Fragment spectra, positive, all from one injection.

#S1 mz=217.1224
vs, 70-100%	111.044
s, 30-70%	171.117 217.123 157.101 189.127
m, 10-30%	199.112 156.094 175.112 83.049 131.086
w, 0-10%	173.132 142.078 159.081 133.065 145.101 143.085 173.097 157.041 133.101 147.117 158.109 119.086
Peaks explained: 171.117 C13H15+, 111.044 C6H7O2+. Ion formula C14H17O2+; adduct and structure open. It comes off at 537 s.

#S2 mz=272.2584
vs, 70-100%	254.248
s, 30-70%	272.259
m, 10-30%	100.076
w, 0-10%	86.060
Peaks explained: 254.248 C16H32NO+, 100.076 C5H10NO+, 86.060 C4H8NO+. C16H34NO2+; most likely C16H33NO2 as [M+H]+. No structure assigned. It comes off at 544 s.
Possible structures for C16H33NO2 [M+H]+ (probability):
- CCCCCCCCCCCCN1CCOC(O)C1 (in silico), p=11%
- not listed, p=89%

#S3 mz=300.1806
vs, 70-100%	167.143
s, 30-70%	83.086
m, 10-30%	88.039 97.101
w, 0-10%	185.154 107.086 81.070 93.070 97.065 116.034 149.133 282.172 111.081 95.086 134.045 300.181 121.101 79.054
Assigned ions: 185.154 C11H21O2+, 167.143 C11H19O+, 107.086 C8H11+, 97.101 C7H13+, 88.039 C3H6NO2+, 83.086 C6H11+. Ion formula C15H26NO5+; adduct and structure open. Likely class: Carboxylic acids and derivatives. It comes off at 545 s.

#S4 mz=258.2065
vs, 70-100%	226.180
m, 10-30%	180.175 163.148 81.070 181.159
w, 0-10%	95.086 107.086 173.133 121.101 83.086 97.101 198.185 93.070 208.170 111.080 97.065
Peaks explained: 226.180 C13H24NO2+, 180.175 C12H22N+, 163.148 C12H19+. Ion formula C14H28NO3+; adduct and structure open. Likely class: Fatty Acyls. It comes off at 547 s.

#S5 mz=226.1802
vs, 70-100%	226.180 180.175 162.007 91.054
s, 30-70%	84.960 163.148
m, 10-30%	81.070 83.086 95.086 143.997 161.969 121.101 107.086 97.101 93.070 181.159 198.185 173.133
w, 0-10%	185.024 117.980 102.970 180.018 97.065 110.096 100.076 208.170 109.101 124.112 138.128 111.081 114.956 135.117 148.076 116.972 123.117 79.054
Assigned ions: 180.175 C12H22N+, 163.148 C12H19+, 95.086 C7H11+, 91.054 C7H7+, 83.086 C6H11+, 81.070 C6H9+. Ion formula C13H24NO2+; adduct and structure open. It comes off at 547 s.
Possible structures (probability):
- 13-amino-13-oxotridecanoic acid, NC(=O)CCCCCCCCCCCC(=O)O as [M+H-H2O]+ (in silico), p=7%
- 12-cyanododecanoic acid, N#CCCCCCCCCCCCC(=O)O as [M+H]+, p=4%
- not listed, p=89%

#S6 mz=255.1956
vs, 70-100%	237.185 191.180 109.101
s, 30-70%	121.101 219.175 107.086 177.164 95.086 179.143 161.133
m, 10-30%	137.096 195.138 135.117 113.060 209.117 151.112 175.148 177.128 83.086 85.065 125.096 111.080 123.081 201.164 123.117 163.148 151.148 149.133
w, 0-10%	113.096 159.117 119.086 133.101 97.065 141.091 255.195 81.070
Main product ions: 237.185 C15H25O2+, 191.180 C14H23+, 121.101 C9H13+, 109.101 C8H13+. Ion formula C15H27O3+; adduct and structure open. It comes off at 556 s.

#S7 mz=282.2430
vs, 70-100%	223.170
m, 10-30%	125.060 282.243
Assigned ions: 223.170 C14H23O2+, 125.060 C7H9O2+. Ion formula C17H32NO2+; adduct and structure open. It comes off at 557 s.

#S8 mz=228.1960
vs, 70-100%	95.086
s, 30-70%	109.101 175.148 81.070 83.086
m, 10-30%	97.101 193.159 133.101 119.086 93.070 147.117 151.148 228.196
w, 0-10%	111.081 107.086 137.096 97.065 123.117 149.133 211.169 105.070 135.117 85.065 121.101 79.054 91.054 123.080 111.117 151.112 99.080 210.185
Peaks explained: 175.148 C13H19+, 109.101 C8H13+, 95.086 C7H11+, 81.070 C6H9+. Ion formula C13H26NO2+; adduct and structure open. Likely class: Fatty Acyls. It comes off at 561 s.

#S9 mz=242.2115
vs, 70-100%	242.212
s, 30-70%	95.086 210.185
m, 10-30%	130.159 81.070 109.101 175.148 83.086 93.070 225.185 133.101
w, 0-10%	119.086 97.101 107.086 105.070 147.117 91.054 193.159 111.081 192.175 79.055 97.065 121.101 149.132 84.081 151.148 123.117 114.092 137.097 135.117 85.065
Peaks explained: 210.185 C13H24NO+, 95.086 C7H11+. Ion formula C14H28NO2+; adduct and structure open. It comes off at 562 s.

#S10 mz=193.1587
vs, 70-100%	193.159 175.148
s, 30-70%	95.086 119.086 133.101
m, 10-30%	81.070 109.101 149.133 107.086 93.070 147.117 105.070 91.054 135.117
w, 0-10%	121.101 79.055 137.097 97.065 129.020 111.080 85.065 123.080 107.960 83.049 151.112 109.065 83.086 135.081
Main product ions: 175.148 C13H19+, 133.101 C10H13+, 119.086 C9H11+, 95.086 C7H11+. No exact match. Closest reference: 12-Hydroxy lauric acid, O=C(O)CCCCCCCCCCCO ([M+H-2H2O]+ 181.1587), shifted by +12.0000 (+C). That gives C13H21O+. The link is tentative. Possibly an in-source product of S8. It comes off at 563 s.

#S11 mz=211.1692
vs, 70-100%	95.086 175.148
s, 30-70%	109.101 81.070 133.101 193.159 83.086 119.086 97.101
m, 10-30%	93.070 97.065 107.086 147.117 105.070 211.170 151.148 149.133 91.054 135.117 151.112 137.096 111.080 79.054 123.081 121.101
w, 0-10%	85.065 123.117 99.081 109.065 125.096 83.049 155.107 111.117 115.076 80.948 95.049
Peaks explained: 175.148 C13H19+, 109.101 C8H13+, 95.086 C7H11+. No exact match. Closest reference: 3-hydroxylauric acid, CCCCCCCCCC(O)CC(=O)O ([M+H-H2O]+ 199.1693), shifted by +12.0000 (+C). That gives C13H23O2+. The link is tentative. It comes off at 563 s.

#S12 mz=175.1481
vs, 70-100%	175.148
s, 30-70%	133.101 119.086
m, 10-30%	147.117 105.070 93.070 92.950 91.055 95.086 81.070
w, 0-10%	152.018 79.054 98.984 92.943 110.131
Main product ions: 133.101 C10H13+, 119.086 C9H11+. Ion formula C13H19+; adduct and structure open. It comes off at 564 s.

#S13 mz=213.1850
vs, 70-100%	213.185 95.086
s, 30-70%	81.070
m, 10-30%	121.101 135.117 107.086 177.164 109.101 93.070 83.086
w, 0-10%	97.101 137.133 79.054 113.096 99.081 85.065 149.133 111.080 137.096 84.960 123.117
Peaks explained: 177.164 C13H21+, 135.117 C10H15+, 109.101 C8H13+, 107.086 C8H11+, 95.086 C7H11+, 81.070 C6H9+. C13H25O2+; most likely C13H24O2 as [M+H]+. No structure assigned. It comes off at 573 s.

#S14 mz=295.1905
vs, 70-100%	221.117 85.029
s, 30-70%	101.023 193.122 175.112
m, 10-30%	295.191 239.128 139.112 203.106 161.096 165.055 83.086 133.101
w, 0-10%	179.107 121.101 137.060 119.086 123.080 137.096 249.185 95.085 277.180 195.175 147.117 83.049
C17H27O4+; most likely C17H26O4 as [M+H]+. No structure assigned. It comes off at 578 s.

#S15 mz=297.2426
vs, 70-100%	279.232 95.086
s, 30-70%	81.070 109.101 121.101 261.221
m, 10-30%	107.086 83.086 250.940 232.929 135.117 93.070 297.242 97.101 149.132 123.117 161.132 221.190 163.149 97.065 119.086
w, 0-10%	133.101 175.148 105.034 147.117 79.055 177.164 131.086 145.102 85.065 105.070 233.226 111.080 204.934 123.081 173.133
Fragment formulas: 279.232 C18H31O2+, 109.101 C8H13+, 95.086 C7H11+, 81.070 C6H9+. Ion formula C18H33O3+; adduct and structure open. It comes off at 581 s.

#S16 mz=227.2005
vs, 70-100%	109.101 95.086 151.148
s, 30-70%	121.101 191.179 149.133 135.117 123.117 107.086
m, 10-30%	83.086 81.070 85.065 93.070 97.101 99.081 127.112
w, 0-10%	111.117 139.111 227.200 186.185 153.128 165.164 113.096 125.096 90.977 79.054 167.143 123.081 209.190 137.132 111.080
Main product ions: 191.179 C14H23+, 151.148 C11H19+, 149.133 C11H17+, 121.101 C9H13+, 109.101 C8H13+, 95.086 C7H11+. Ion formula C14H27O2+; adduct and structure open. It comes off at 583 s.

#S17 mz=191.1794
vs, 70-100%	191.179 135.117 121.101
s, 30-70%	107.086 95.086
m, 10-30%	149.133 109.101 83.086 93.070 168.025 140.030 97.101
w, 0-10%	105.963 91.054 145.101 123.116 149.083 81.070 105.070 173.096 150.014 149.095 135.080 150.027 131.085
Fragment formulas: 135.117 C10H15+, 121.101 C9H13+. Ion formula C14H23+; adduct and structure open. It comes off at 584 s.

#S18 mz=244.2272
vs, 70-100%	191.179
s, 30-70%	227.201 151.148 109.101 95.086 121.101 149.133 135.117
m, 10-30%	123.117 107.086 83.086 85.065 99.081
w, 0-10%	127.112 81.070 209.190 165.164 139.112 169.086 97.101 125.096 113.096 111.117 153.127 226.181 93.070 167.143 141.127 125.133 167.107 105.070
Assigned ions: 227.201 C14H27O2+, 191.179 C14H23+, 151.148 C11H19+, 121.101 C9H13+, 109.101 C8H13+, 95.086 C7H11+. Ion formula C14H30NO2+; adduct and structure open. It comes off at 585 s.

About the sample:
Source given for the study: environmental samples
Instrument: Q Exactive
Preparation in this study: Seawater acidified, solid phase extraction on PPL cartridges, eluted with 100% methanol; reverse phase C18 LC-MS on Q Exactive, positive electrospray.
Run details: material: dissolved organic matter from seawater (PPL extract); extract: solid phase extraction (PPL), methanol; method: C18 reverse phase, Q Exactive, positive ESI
Project: Lab ETNP 2017 and 2018
